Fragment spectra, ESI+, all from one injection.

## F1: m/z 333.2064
major (above 25% of base peak): 333.2064 [precursor] | minor (below 25%): 315.1959 [C20H27O3+], 277.1439 [C16H21O4+], 203.1433 [C14H19O+], 165.0913 [C10H13O2+], 249.1489 [C15H21O3+], 259.1332 [C16H19O3+], 221.1540 [C14H21O2+], 107.0856 [C8H11+], 217.1225 [C14H17O2+], 199.1121 [C14H15O+], 147.0807 [C10H11O+], 189.1277 [C13H17O+], 157.1014 [C12H13+], 173.0963 [C12H13O+], 171.1169 [C13H15+], 187.1118 [C13H15O+], 81.0701 [C6H9+], 135.0807 [C9H11O+], 215.1071 [C14H15O2+], 241.1224, 161.0965 [C11H13O+], 137.0964 [C9H13O+], 315.1595, 177.0914 [C11H13O2+], 185.1329 [C14H17+], 231.1384 [C15H19O2+], 145.1014 [C11H13+], 133.1015 [C10H13+], 213.1278 [C15H17O+], 93.0700 [C7H9+], 119.0858 [C9H11+], 255.1744 [C18H23O+], 123.0805 [C8H11O+], 149.0962 [C10H13O+], 151.0757 [C9H11O2+]
Annotation: Ion formula C20H29O4+; adduct and structure open. Estimated probability 0.98. Retention 6.5 min.

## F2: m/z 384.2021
major (above 25% of base peak): 349.1650 [C19H25O6+], 367.1758 [C19H27O7+], 331.1543 [C19H23O5+], 303.1594 [C18H23O4+], 321.1702 [C18H25O5+], 289.1438 [C17H21O4+], 285.1488 [C18H21O3+], 307.1541 [C17H23O5+], 335.1494 [C18H23O6+], 349.1280, 271.1331 [C17H19O3+], 367.1376 | minor (below 25%): 243.1386 [C16H19O2+], 321.1332 [C17H21O6+], 317.1388 [C18H21O5+], 313.1443 [C19H21O4+], 257.1544 [C17H21O2+], 261.1486 [C16H21O3+], 275.1620, 229.1234, 275.1284 [C16H19O4+], 349.2021, 289.1076 [C16H17O5+], 107.0857 [C8H11+], 157.1013 [C12H13+], 215.1074, 335.1122, 331.1911, 303.1235 [C17H19O5+], 133.1016 [C10H13+], 161.0967 [C11H13O+], 261.1125, 247.1335 [C15H19O3+], 145.1015 [C11H13+], 293.1387 [C16H21O5+], 233.1178 [C14H17O3+]
Annotation: Ion C19H30NO7+, likely [M+NH4]+ of C19H26O7; structure open. Estimated probability 0.98. Retention 6.5 min.

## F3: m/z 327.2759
major (above 25% of base peak): 327.2760 [precursor], 226.1919 [C12H24N3O+] | minor (below 25%): 166.1594 [C11H20N+], 310.2494 [C17H32N3O2+], 184.1700 [C11H22NO+], 268.2274 [C16H30NO2+], 267.2436 [C16H31N2O+], 250.2170 [C16H28NO+], 209.1653 [C12H21N2O+], 293.2231, 198.1600 [C10H20N3O+], 110.0968 [C7H12N+], 292.2386 [C17H30N3O+], 154.1595 [C10H20N+], 102.0916 [C5H12NO+], 85.0649 [C5H9O+], 167.1431 [C11H19O+], 208.1813 [C12H22N3+], 107.0858 [C8H11+], 95.0857 [C7H11+], 93.0700, 309.2660, 310.1421, 97.0761, 81.0703, 310.1698, 292.1261, 161.0964, 96.0809, 180.1493, 121.1012, 98.9844
Annotation: Ion C17H35N4O2+, likely [M+H]+ of C17H34N4O2; structure open. Estimated probability 0.96. Retention 6.5 min.

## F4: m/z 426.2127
major (above 25% of base peak): 391.1755 [C21H27O7+], 373.1649 [C21H25O6+], 345.1701 [C20H25O5+], 409.1911, 363.1809 [C20H27O6+], 331.1544 [C19H23O5+], 327.1592 [C20H23O4+], 377.1618, 313.1442 [C19H21O4+], 359.1498 [C20H23O6+], 285.1488 [C18H21O3+], 93.0701 [C7H9+] | minor (below 25%): 391.1370, 299.1646 [C19H23O3+], 303.1595 [C18H23O4+], 317.1748 [C19H25O4+], 363.1432, 227.1080 [C15H15O2+], 109.0286 [C6H5O2+], 349.1658 [C19H25O6+], 317.1386 [C18H21O5+], 409.1470, 257.1189, 355.1539 [C21H23O5+], 271.1331, 109.0651 [C7H9O+], 299.1279 [C18H19O4+], 157.1017 [C12H13+], 373.2030, 245.1181 [C15H17O3+], 161.0966 [C11H13O+], 215.1060 [C14H15O2+], 199.1118 [C14H15O+], 95.0494 [C6H7O+], 345.1331 [C19H21O6+], 133.1015 [C10H13+]
Annotation: Ion C21H32NO8+, likely [M+NH4]+ of C21H28O8; structure open. Estimated probability 0.94. Retention 6.5 min.

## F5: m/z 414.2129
major (above 25% of base peak): 379.1756 [C20H27O7+], 361.1646 [C20H25O6+], 333.1700 [C19H25O5+], 319.1546 [C18H23O5+], 315.1590 [C19H23O4+], 301.1443 [C18H21O4+], 397.1927, 347.1491 [C19H23O6+], 351.1812 [C19H27O6+], 365.1604 [C19H25O7+], 379.1369, 337.1648 [C18H25O6+], 343.1544 [C20H23O5+], 287.1645 [C18H23O3+] | minor (below 25%): 273.1490 [C17H21O3+], 255.1386 [C17H19O2+], 351.1432, 305.1387 [C17H21O5+], 329.1388 [C19H21O5+], 397.1478, 365.1225, 333.1331 [C18H21O6+], 305.1749 [C18H25O4+], 245.1540 [C16H21O2+], 287.1281 [C17H19O4+], 241.1243, 133.1010 [C10H13+], 125.0602 [C7H9O2+], 291.1598 [C17H23O4+], 283.1333 [C18H19O3+], 273.1129, 123.0805 [C8H11O+], 145.1015 [C11H13+], 215.1077 [C14H15O2+], 219.1019 [C13H15O3+], 119.0859 [C9H11+]
Annotation: Ion C20H32NO8+, likely [M+NH4]+ of C20H28O8; structure open. Estimated probability 0.96. Retention 6.5 min.

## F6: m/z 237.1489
major (above 25% of base peak): 237.1487 [precursor] | minor (below 25%): 159.1170 [C12H15+], 181.0860 [C10H13O3+], 219.1382 [C14H19O2+], 163.0755 [C10H11O2+], 177.1275 [C12H17O+], 137.0598 [C8H9O2+], 121.0649 [C8H9O+], 135.0805 [C9H11O+], 131.0856 [C10H11+], 109.0649 [C7H9O+], 139.0755 [C8H11O2+], 99.0442 [C5H7O2+], 93.0700 [C7H9+], 173.1326 [C13H17+], 161.0962 [C11H13O+], 119.0857 [C9H11+], 133.1013 [C10H13+], 151.0755 [C9H11O2+], 107.0856 [C8H11+], 144.0935, 201.1275 [C14H17O+], 153.0912 [C9H13O2+], 121.1013 [C9H13+], 191.1431 [C13H19O+], 135.1168 [C10H15+], 117.0700 [C9H9+], 85.0285 [C4H5O2+], 105.0700 [C8H9+], 149.1326 [C11H17+], 83.0493 [C5H7O+], 81.0701 [C6H9+], 95.0492 [C6H7O+], 149.0963 [C10H13O+], 177.0920 [C11H13O2+], 111.0805 [C7H11O+]
Annotation: Ion C14H21O3+, likely [M+H]+ of C14H20O3; structure open. Estimated probability 0.90. Retention 6.5 min.

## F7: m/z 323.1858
major (above 25% of base peak): 323.1855 [precursor], 235.1333 [C14H19O3+], 151.0757 [C9H11O2+], 189.1276 [C13H17O+], 305.1749 [C18H25O4+] | minor (below 25%): 207.1382 [C13H19O2+], 249.1127 [C14H17O4+], 287.1645 [C18H23O3+], 217.1227 [C14H17O2+], 305.1382, 175.1118 [C12H15O+], 161.0964 [C11H13O+], 109.0650 [C7H9O+], 155.1068 [C9H15O2+], 123.0808 [C8H11O+], 231.1380 [C15H19O2+], 159.1171 [C12H15+], 221.1172 [C13H17O3+], 203.1068 [C13H15O2+], 245.1174 [C15H17O3+], 185.0966, 231.1020, 277.1436 [C16H21O4+], 133.1011 [C10H13+], 245.1538 [C16H21O2+], 287.1286, 163.0757 [C10H11O2+], 171.1174 [C13H15+], 179.0705 [C10H11O3+], 119.0858 [C9H11+], 259.1334 [C16H19O3+], 259.1696 [C17H23O2+], 121.1014 [C9H13+], 263.1644 [C16H23O3+], 213.1282 [C15H17O+], 135.0809 [C9H11O+]
Annotation: Ion formula C18H27O5+; adduct and structure open. Estimated probability 1.00. Retention 6.5 min.

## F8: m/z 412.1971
major (above 25% of base peak): 377.1593 [C20H25O7+], 395.1695, 349.1650 [C19H25O6+], 331.1542 [C19H23O5+], 359.1486 [C20H23O6+], 317.1387 [C18H21O5+], 363.1443 [C19H23O7+], 359.1867, 377.1981, 335.1494 [C18H23O6+], 285.1490 [C18H21O3+], 303.1595 [C18H23O4+], 289.1438 [C17H21O4+], 345.1334 [C19H21O6+], 313.1435 [C19H21O4+] | minor (below 25%): 299.1281 [C18H19O4+], 271.1332 [C17H19O3+], 313.1806, 243.1385 [C16H19O2+], 331.1912, 257.1175, 105.0701 [C8H9+], 341.1751, 257.1538 [C17H21O2+], 412.1973 [precursor], 317.1755 [C19H25O4+], 229.1233 [C15H17O2+], 125.0602 [C7H9O2+], 215.1071 [C14H15O2+], 107.0858 [C8H11+], 151.0754 [C9H11O2+], 299.1641 [C19H23O3+], 135.0808 [C9H11O+], 255.1387 [C17H19O2+], 123.0808 [C8H11O+], 97.0651 [C6H9O+]
Annotation: Ion C20H30NO8+, likely [M+NH4]+ of C20H26O8; structure open. Estimated probability 0.96. Retention 6.5 min.

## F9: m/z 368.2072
major (above 25% of base peak): 333.1699 [C19H25O5+], 351.1807 [C19H27O6+], 351.1432, 333.1327, 315.1592 [C19H23O4+], 287.1644 [C18H23O3+], 305.1748 [C18H25O4+], 305.1383 [C17H21O5+] | minor (below 25%): 287.1284 [C17H19O4+], 269.1536 [C18H21O2+], 259.1336 [C16H19O3+], 245.1539 [C16H21O2+], 291.1592 [C17H23O4+], 273.1143, 273.1471, 259.1696 [C17H23O2+], 203.1071 [C13H15O2+], 291.1230 [C16H19O5+], 315.1224, 245.1176, 119.0856 [C9H11+], 255.1389 [C17H19O2+], 319.1178, 319.1546 [C18H23O5+], 155.1068 [C9H15O2+], 217.1225 [C14H17O2+], 227.1431 [C16H19O+], 135.0805 [C9H11O+], 145.1011 [C11H13+], 107.0856 [C8H11+], 231.1382 [C15H19O2+], 187.1116 [C13H15O+], 241.1223 [C16H17O2+], 231.1033, 185.1329 [C14H17+], 213.1273
Annotation: Ion C19H30NO6+, likely [M+NH4]+ of C19H26O6; structure open. Estimated probability 0.98. Retention 6.5 min.

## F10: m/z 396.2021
major (above 25% of base peak): 361.1652 [C20H25O6+], 379.1758 [C20H27O7+], 315.1595 [C19H23O4+], 333.1703 [C19H25O5+], 343.1545 [C20H23O5+], 301.1437 [C18H21O4+], 347.1495 [C19H23O6+] | minor (below 25%): 319.1548 [C18H23O5+], 379.1375, 297.1491 [C19H21O3+], 283.1332 [C18H19O3+], 255.1391 [C17H19O2+], 361.1271, 269.1540 [C18H21O2+], 329.1395 [C19H21O5+], 333.1333 [C18H21O6+], 287.1650 [C18H23O3+], 273.1487 [C17H21O3+], 131.0707 [C6H11O3+], 271.1695 [C18H23O2+], 396.2043 [precursor], 171.1171 [C13H15+], 241.1233, 315.1227 [C18H19O5+], 361.2024, 107.0858 [C8H11+], 159.1172 [C12H15+], 343.1915, 287.1284 [C17H19O4+], 227.1074, 229.1231 [C15H17O2+], 135.0811 [C9H11O+], 197.1333 [C15H17+], 325.1438 [C20H21O4+], 231.1384 [C15H19O2+], 95.0858 [C7H11+]
Annotation: Ion C20H30NO7+, likely [M+NH4]+ of C20H26O7; structure open. Estimated probability 0.98. Retention 6.5 min.

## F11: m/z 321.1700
major (above 25% of base peak): 321.1703 [precursor], 303.1596 [C18H23O4+], 257.1541 [C17H21O2+] | minor (below 25%): 109.0652 [C7H9O+], 285.1490 [C18H21O3+], 161.0964 [C11H13O+], 261.1488 [C16H21O3+], 275.1648 [C17H23O3+], 185.0811 [C9H13O4+], 243.1381 [C16H19O2+], 151.0755 [C9H11O2+], 171.1172 [C13H15+], 163.0755 [C10H11O2+], 143.0858 [C11H11+], 189.1282 [C13H17O+], 145.1017 [C11H13+], 303.1240, 95.0858 [C7H11+], 119.0858 [C9H11+], 157.1011 [C12H13+], 173.1331 [C13H17+], 215.1433 [C15H19O+], 203.1073 [C13H15O2+], 123.0809 [C8H11O+], 215.1076 [C14H15O2+], 107.0858 [C8H11+], 105.0700 [C8H9+], 275.1283 [C16H19O4+], 201.1279 [C14H17O+], 207.1383 [C13H19O2+], 177.0910 [C11H13O2+], 159.1175 [C12H15+], 135.0809 [C9H11O+], 133.1012 [C10H13+], 229.1227 [C15H17O2+], 93.0702 [C7H9+]
Annotation: Ion formula C18H25O5+; adduct and structure open. Estimated probability 0.99. Retention 6.5 min.

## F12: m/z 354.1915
major (above 25% of base peak): 319.1544 [C18H23O5+], 337.1649 [C18H25O6+], 291.1594 [C17H23O4+], 273.1490 [C17H21O3+], 301.1440 [C18H21O4+], 337.1279 | minor (below 25%): 245.1543 [C16H21O2+], 259.1334 [C16H19O3+], 319.1176, 231.1382 [C15H19O2+], 188.1199 [C13H16O+•], 277.1439 [C16H21O4+], 354.1922 [precursor], 277.1075 [C15H17O5+], 187.1122 [C13H15O+], 255.1385 [C17H19O2+], 305.1389 [C17H21O5+], 319.1905, 291.1233 [C16H19O5+], 227.1434 [C16H19O+], 231.1026, 217.1232 [C14H17O2+], 159.1172 [C12H15+], 213.1277 [C15H17O+], 171.1171 [C13H15+], 173.0966 [C12H13O+], 175.1119 [C12H15O+], 203.1073 [C13H15O2+], 107.0859 [C8H11+], 301.1796, 185.1327 [C14H17+], 153.0917 [C9H13O2+], 233.1173 [C14H17O3+], 275.1646 [C17H23O3+], 245.1174 [C15H17O3+], 337.2023
Annotation: Ion C18H28NO6+, likely [M+NH4]+ of C18H24O6; structure open. Estimated probability 0.98. Retention 6.5 min.

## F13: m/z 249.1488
major (above 25% of base peak): 200.1198 [C14H16O+•], 249.1487 [precursor] | minor (below 25%): 213.1275 [C15H17O+], 193.0862 [C11H13O3+], 185.0964 [C13H13O+], 231.1381 [C15H19O2+], 207.1384 [C13H19O2+], 232.0918, 123.0443 [C7H7O2+], 175.0756 [C11H11O2+], 147.0808 [C10H11O+], 189.1278 [C13H17O+], 95.0494 [C6H7O+], 145.1013 [C11H13+], 133.0650 [C9H9O+], 119.0856 [C9H11+], 189.0908 [C12H13O2+], 151.0755 [C9H11O2+], 195.1172 [C15H15+], 217.0681, 93.0700 [C7H9+], 133.1015 [C10H13+], 149.0962 [C10H13O+], 107.0856 [C8H11+], 135.0805, 161.0965, 199.1118, 157.1017, 185.1323, 105.0701, 173.0967, 203.1066, 143.0855, 187.1119, 171.0807, 175.1117
Annotation: Ion formula C15H21O3+; adduct and structure open. Estimated probability 1.00. Retention 6.5 min.

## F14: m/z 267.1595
major (above 25% of base peak): 111.0443 [C6H7O2+], 209.1177 [C12H17O3+], 249.1492 [C15H21O3+], 109.1014 [C8H13+], 173.0964 [C12H13O+], 191.1069 [C12H15O2+], 207.1384 [C13H19O2+], 189.1278 [C13H17O+], 93.0701 [C7H9+], 145.1014 [C11H13+], 121.1014 [C9H13+], 267.1592 [precursor] | minor (below 25%): 163.1119 [C11H15O+], 161.1329 [C12H17+], 181.1226 [C11H17O2+], 151.0756 [C9H11O2+], 119.0857 [C9H11+], 189.0917 [C12H13O2+], 231.1385 [C15H19O2+], 99.0806 [C6H11O+], 95.0858 [C7H11+], 107.0858 [C8H11+], 105.0700 [C8H9+], 175.0757, 207.1024 [C12H15O3+], 147.0806 [C10H11O+], 213.1280 [C15H17O+], 193.0859 [C11H13O3+], 109.0652 [C7H9O+], 133.1015 [C10H13+], 161.0962 [C11H13O+], 221.1177 [C13H17O3+], 165.0914 [C10H13O2+], 147.1172 [C11H15+], 171.1170 [C13H15+], 123.0806 [C8H11O+]
Annotation: Ion C15H23O4+, likely [M+H]+ of C15H22O4; structure open. Estimated probability 0.80. Retention 6.6 min.

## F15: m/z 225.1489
major (above 25% of base peak): 121.1014 [C9H13+], 207.1383 [C13H19O2+] | minor (below 25%): 225.1488 [precursor], 85.0286 [C4H5O2+], 107.0857 [C8H11+], 149.0964 [C10H13O+], 123.1170 [C9H15+], 161.1328 [C12H17+], 167.1069 [C10H15O2+], 125.0963 [C8H13O+], 139.1119 [C9H15O+], 179.1432 [C12H19O+], 95.0857 [C7H11+], 119.0857 [C9H11+], 165.0913 [C10H13O2+], 183.1383, 81.0701, 105.0701, 109.1014, 123.0806, 193.0861, 93.0700
Annotation: Ion C13H21O3+, likely [M+H]+ of C13H20O3; structure open. Estimated probability 0.93. Retention 6.6 min.

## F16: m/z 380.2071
major (above 25% of base peak): 363.1811 [C20H27O6+], 345.1701 [C20H25O5+], 115.0756 [C6H11O2+], 281.1904, 363.1433, 299.1645 [C19H23O3+], 327.1595 [C20H23O4+], 317.1754 [C19H25O4+], 380.2100 [precursor], 345.1331, 317.1387 [C18H21O5+], 303.1599 [C18H23O4+], 97.0649 [C6H9O+] | minor (below 25%): 285.1491 [C18H21O3+], 257.1544 [C17H21O2+], 271.1686, 299.1281 [C18H19O4+], 281.1543 [C19H21O2+], 111.0442 [C6H7O2+], 271.1333 [C17H19O3+], 213.1279 [C15H17O+], 145.1013 [C11H13+], 239.1431 [C17H19O+], 267.1387 [C18H19O2+], 229.1232 [C15H17O2+], 183.1169 [C14H15+], 211.1477 [C16H19+], 187.1117 [C13H15O+], 253.1606, 171.1171 [C13H15+], 289.1437 [C17H21O4+], 133.1015 [C10H13+], 173.0962 [C12H13O+], 285.1129 [C17H17O4+], 327.1228, 331.1544 [C19H23O5+]
Annotation: Ion C20H30NO6+, likely [M+NH4]+ of C20H26O6; structure open. Estimated probability 0.95. Retention 6.6 min.

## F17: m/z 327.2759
major (above 25% of base peak): 327.2759 [precursor], 212.1760 [C11H22N3O+] | minor (below 25%): 152.1436 [C10H18N+], 268.2274 [C16H30NO2+], 310.2493 [C17H32N3O2+], 170.1542 [C10H20NO+], 267.2435 [C16H31N2O+], 250.2170 [C16H28NO+], 195.1494 [C11H19N2O+], 293.2228, 81.0702 [C6H9+], 153.1277 [C10H17O+], 226.1916 [C12H24N3O+], 140.1436 [C9H18N+], 292.2392 [C17H30N3O+], 194.1657 [C11H20N3+], 166.1596 [C11H20N+], 116.1072 [C6H14NO+], 309.2654, 96.0810, 184.1698, 107.0857, 97.0760
Annotation: Ion C17H35N4O2+, likely [M+H]+ of C17H34N4O2; structure open. Estimated probability 0.98. Retention 6.6 min.

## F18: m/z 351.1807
major (above 25% of base peak): 249.1126 [C14H17O4+], 351.1807 [precursor], 97.0286 [C5H5O2+] | minor (below 25%): 319.1545 [C18H23O5+], 129.0549 [C6H9O3+], 333.1700 [C19H25O5+], 219.1018 [C13H15O3+], 221.1176 [C13H17O3+], 149.0599 [C9H9O2+], 287.1643 [C18H23O3+], 334.1716, 157.1014 [C12H13+], 273.1490 [C17H21O3+], 163.1119 [C11H15O+], 149.0963 [C10H13O+], 175.1121 [C12H15O+], 315.1588 [C19H23O4+], 123.0807 [C8H11O+], 203.1069 [C13H15O2+], 121.0648 [C8H9O+], 107.0858 [C8H11+], 147.0806 [C10H11O+], 316.1614, 213.1278 [C15H17O+], 151.0757 [C9H11O2+], 259.1337 [C16H19O3+], 173.0965 [C12H13O+], 305.1750 [C18H25O4+], 133.1012 [C10H13+], 145.1013 [C11H13+], 109.1014 [C8H13+], 177.0914 [C11H13O2+], 135.0805 [C9H11O+], 333.1322, 269.1537 [C18H21O2+], 131.0856 [C10H11+]
Annotation: Ion formula C19H27O6+; adduct and structure open. Estimated probability 1.00. Retention 6.6 min.

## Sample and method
Source given for the study: Ocean Environmental Samples
Acquired on: Q Exactive
Run details: method: Q Exactive
Dataset: 220420 EcoHABMBARI0421 EnvMetabOrbi
